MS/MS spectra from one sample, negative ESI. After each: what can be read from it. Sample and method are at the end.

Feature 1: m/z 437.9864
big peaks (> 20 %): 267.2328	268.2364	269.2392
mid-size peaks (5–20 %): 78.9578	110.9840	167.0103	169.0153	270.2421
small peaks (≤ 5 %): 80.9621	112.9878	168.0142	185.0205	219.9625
No annotation. tR 10.4 min. CE 40.

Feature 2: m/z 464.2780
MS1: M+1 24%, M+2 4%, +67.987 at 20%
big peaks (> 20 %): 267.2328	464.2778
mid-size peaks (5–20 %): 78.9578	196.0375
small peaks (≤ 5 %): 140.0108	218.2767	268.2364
LPE 17:1, C22H44NO7P, [M-H]-; lysophosphatidylethanolamine by its class-specific fragments. tR 10.9 min. CE 40.
Annotated peaks: m/z 464.2778 precursor; m/z 267.2328 C17H31O2-; m/z 196.0375 C5H11NO5P-; m/z 78.9578 O3P-

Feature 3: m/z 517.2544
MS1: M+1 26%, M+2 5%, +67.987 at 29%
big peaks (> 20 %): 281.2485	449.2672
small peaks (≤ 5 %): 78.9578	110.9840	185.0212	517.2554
Ion C23H43NaO9P-, likely [M-H+HCOONa]- of C22H43O7P; structure open. Class: Glycerophospholipids. Another ion of the same compound would help confirm this. (p = 0.93). tR 10.8 min. CE 40.
Annotated peaks: m/z 517.2554 precursor; m/z 281.2485 C18H33O2-

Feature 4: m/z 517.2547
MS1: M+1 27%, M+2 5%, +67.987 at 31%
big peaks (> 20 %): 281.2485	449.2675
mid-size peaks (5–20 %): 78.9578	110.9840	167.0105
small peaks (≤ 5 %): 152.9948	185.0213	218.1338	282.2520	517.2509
Ion C23H43NaO9P-, likely [M-H+HCOONa]- of C22H43O7P; structure open. Class: Glycerophospholipids. Another ion of the same compound would help confirm this. (p = 0.93). tR 11.1 min. CE 40.
Annotated peaks: m/z 517.2509 precursor; m/z 281.2485 C18H33O2-; m/z 78.9578 O3P-

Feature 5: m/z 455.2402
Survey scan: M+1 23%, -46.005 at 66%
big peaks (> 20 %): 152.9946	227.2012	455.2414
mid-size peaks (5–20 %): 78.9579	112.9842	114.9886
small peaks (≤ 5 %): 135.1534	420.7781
Composition C20H40O9P-; not identified further. Class: Glycerophospholipids. (p = 1.00). tR 10.1 min. CE 40.
Annotated peaks: m/z 455.2414 precursor; m/z 227.2012 C14H27O2-; m/z 152.9946 C3H6O5P-; m/z 78.9579 O3P-

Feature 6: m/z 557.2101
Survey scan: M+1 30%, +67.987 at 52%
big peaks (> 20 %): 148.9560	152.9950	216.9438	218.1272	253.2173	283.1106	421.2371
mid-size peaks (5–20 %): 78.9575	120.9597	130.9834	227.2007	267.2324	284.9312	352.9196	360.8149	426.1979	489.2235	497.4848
No annotation. tR 10.8 min. CE 40.

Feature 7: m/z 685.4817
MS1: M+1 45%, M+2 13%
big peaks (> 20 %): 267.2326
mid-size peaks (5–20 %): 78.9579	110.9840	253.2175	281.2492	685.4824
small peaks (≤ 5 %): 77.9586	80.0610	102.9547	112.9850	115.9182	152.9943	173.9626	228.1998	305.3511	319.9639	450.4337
Ion C38H70O8P-, likely [M-H]- of C38H71O8P; structure open. Class: Glycerophospholipids. (p = 0.94). tR 11.0 min. CE 40.
Annotated peaks: m/z 685.4824 precursor; m/z 281.2492 C18H33O2-; m/z 267.2326 C17H31O2-; m/z 253.2175 C16H29O2-; m/z 110.9840 CH4O4P-; m/z 78.9579 O3P-
Chance of each structure for C38H71O8P [M-H]-: CCCCCCCC=CCCCCCCCC(=O)OCC(COP(=O)(O)OC)OC(=O)CCCCCCCC=CCCCCCCC (11%); CCCCCCC=CCCCCCCCC(=O)OCC(COP(=O)(O)OCC)OC(=O)CCCCCCCC=CCCCCCCC (6%); something else (83%)

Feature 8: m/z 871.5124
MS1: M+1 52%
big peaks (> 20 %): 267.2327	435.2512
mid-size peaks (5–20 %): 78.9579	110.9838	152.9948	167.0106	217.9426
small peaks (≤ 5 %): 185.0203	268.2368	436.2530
Composition C42H81O14P2-; not identified further. Class: Glycerophospholipids. Another ion of the same compound would help confirm this. (p = 0.94). tR 10.4 min. CE 40.
Annotated peaks: m/z 267.2327 C17H31O2-; m/z 167.0106 C4H8O5P-; m/z 152.9948 C3H6O5P-; m/z 110.9838 CH4O4P-; m/z 78.9579 O3P-

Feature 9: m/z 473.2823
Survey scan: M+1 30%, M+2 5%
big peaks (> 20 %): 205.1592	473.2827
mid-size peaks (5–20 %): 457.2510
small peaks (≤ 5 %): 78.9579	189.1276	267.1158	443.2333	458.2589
Ion C28H42O4P-, likely [M-H]- of C28H43O4P; structure open. (p = 0.99). tR 11.0 min. CE 40.
Annotated peaks: m/z 473.2827 precursor; m/z 457.2510 C27H38O4P- loss of CH4; m/z 443.2333 C26H36O4P- loss of C2H6; m/z 205.1592 C14H21O-; m/z 78.9579 O3P-
Chance of each structure for C28H43O4P [M-H]-: bis(2,4-ditert-butylphenyl) hydrogen phosphate, CC(C)(C)c1ccc(OP(=O)(O)Oc2ccc(C(C)(C)C)cc2C(C)(C)C)c(C(C)(C)C)c1 (44%); bis(3,5-ditert-butyl-4-hydroxyphenyl)phosphinic acid, CC(C)(C)c1cc(P(=O)(O)c2cc(C(C)(C)C)c(O)c(C(C)(C)C)c2)cc(C(C)(C)C)c1O (11%); bis(3,5-ditert-butylphenyl) hydrogen phosphate, CC(C)(C)c1cc(OP(=O)(O)Oc2cc(C(C)(C)C)cc(C(C)(C)C)c2)cc(C(C)(C)C)c1 (4%); something else (41%)

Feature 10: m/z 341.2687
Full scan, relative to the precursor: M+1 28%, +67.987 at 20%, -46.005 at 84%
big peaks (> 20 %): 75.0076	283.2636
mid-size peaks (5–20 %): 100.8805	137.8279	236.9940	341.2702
Composition C20H37O4-; not identified further. (p = 0.99). tR 11.1 min. CE 40.
Annotated peaks: m/z 341.2702 precursor; m/z 283.2636 C18H35O2- loss of C2H2O2; m/z 75.0076 C2H3O3-

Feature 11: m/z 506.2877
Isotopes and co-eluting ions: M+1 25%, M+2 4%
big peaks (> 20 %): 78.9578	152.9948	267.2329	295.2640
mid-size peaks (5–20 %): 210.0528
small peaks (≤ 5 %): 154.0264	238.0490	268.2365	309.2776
Ion C24H45NO8P-, likely [M-H]- of C24H46NO8P; structure open. Class: Glycerophospholipids. (p = 0.96). tR 10.1 min. CE 40.
Annotated peaks: m/z 295.2640 C19H35O2-; m/z 267.2329 C17H31O2-; m/z 210.0528 C6H13NO5P-; m/z 152.9948 C3H6O5P-; m/z 78.9578 O3P-
Chance of each structure for C24H46NO8P [M-H]-: CCCCCCCC=CCCCCCCCC(=O)OCC(O)COP(=O)(O)OCCNC(C)=O (17%); CCCCCCC1CC1CCCCCCCC(=O)OCC(COP(=O)(O)OCCNC)OC=O (in silico) (4%); CCCCCCCC=CCCCCCCCC(=O)NCCOP(=O)(O)OCC(O)COC(C)=O (3%); something else (76%)

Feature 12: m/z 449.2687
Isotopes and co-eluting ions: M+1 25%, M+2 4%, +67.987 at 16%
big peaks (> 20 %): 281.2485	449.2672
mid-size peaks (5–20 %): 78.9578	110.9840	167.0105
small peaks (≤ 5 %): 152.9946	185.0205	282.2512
Ion C22H42O7P-, likely [M-H]- of C22H43O7P; structure open. Class: Glycerophospholipids. (p = 0.98). tR 11.1 min. CE 40.
Annotated peaks: m/z 449.2672 precursor; m/z 281.2485 C18H33O2-; m/z 167.0105 C4H8O5P-; m/z 110.9840 CH4O4P-; m/z 78.9578 O3P-
Chance of each structure for C22H43O7P [M-H]-: CCCCCCCCC=CCCCCCCCC(=O)OCC(O)COP(=O)(O)OC (47%); CCCCCCCCC=CCCCCCCCC(=O)OC(CO)COP(=O)(O)OC (17%); (2-methoxy-3-phosphonooxypropyl) (Z)-octadec-9-enoate, CCCCCCCCC=CCCCCCCCC(=O)OCC(COP(=O)(O)O)OC (4%); something else (32%)

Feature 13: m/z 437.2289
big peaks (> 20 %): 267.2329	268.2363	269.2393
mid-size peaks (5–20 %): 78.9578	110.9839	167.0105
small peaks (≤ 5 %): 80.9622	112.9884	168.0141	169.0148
Composition C20H38O8P-; not identified further. Another ion of the same compound would help confirm this. (p = 0.92). tR 10.5 min. CE 40.
Annotated peaks: m/z 267.2329 C17H31O2-; m/z 169.0148 C7H5O5-; m/z 167.0105 C4H8O5P-; m/z 110.9839 CH4O4P-; m/z 78.9578 O3P-

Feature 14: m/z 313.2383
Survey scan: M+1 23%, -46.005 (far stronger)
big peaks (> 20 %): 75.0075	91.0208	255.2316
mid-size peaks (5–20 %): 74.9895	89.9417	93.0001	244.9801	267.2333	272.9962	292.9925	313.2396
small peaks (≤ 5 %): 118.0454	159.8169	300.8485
Composition C18H33O4-; not identified further. (p = 0.94). tR 10.3 min. CE 40.
Annotated peaks: m/z 313.2396 precursor; m/z 267.2333 C17H31O2- loss of CH2O2; m/z 255.2316 C16H31O2- loss of C2H2O2; m/z 75.0075 C2H3O3-

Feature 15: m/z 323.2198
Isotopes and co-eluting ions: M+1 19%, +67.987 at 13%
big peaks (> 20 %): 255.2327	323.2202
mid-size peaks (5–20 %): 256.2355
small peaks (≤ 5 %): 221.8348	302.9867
Composition C17H32NaO4-; not identified further. Class: Fatty Acyls. Another ion of the same compound would help confirm this. (p = 0.94). tR 10.4 min. CE 40.
Annotated peaks: m/z 323.2202 precursor; m/z 255.2327 C16H31O2- loss of CHNaO2

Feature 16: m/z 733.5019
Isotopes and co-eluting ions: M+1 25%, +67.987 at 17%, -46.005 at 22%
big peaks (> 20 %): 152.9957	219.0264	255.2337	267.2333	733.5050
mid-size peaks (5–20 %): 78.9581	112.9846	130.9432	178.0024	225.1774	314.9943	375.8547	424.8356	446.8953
Head-group and chain ions give phosphatidylglycerol (or its isomer BMP): PG 16:0_17:1, C39H75O10P, [M-H]-. Double-bond positions are not determined. tR 10.9 min. CE 40.
Annotated peaks: m/z 733.5050 precursor; m/z 267.2333 C17H31O2-; m/z 255.2337 C16H31O2-; m/z 219.0264 C4H12O8P-; m/z 152.9957 C3H6O5P-; m/z 78.9581 O3P-

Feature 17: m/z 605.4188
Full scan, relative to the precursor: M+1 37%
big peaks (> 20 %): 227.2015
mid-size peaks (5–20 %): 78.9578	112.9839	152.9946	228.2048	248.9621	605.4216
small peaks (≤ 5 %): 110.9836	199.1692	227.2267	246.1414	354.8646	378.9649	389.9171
Ion C32H62O8P-, likely [M-H]- of C32H63O8P; structure open. Class: Glycerophospholipids. (p = 0.95). tR 10.5 min. CE 40.
Annotated peaks: m/z 605.4216 precursor; m/z 227.2015 C14H27O2-; m/z 199.1692 C12H23O2-; m/z 152.9946 C3H6O5P-; m/z 78.9578 O3P-
Chance of each structure for C32H63O8P [M-H]-: CCCCCCCCCCCCCC(=O)OCC(COP(=O)(O)OC)OC(=O)CCCCCCCCCCCCC (30%); CCCCCCCCCCCCCC(=O)OCC(COP(=O)(O)CO)OC(=O)CCCCCCCCCCCCC (4%); CCCCCCCCCCCCCCC(=O)OC(COC(=O)CCCCCCCCCCCC)COP(=O)(O)OC (3%); CCCCCCCCCCCCCCCC(=O)OCC(COP(=O)(O)OC)OC(=O)CCCCCCCCCCC (3%); something else (60%)

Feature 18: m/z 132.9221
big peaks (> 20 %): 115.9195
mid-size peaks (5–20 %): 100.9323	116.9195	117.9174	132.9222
Unassigned. tR 10.4 min. CE 40.

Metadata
Sample origin: Edwardsiella tarda
Mass spectrometer: Agilent 6470A
Preparation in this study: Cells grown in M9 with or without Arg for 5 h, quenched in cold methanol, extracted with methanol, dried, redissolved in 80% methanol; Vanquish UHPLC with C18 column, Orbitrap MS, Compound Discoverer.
Sample metadata: treatment: exogenous L-arginine; strain: ATCC 15947; time: 5 h; medium: M9 minimal medium; material: Bacterial cells
Dataset: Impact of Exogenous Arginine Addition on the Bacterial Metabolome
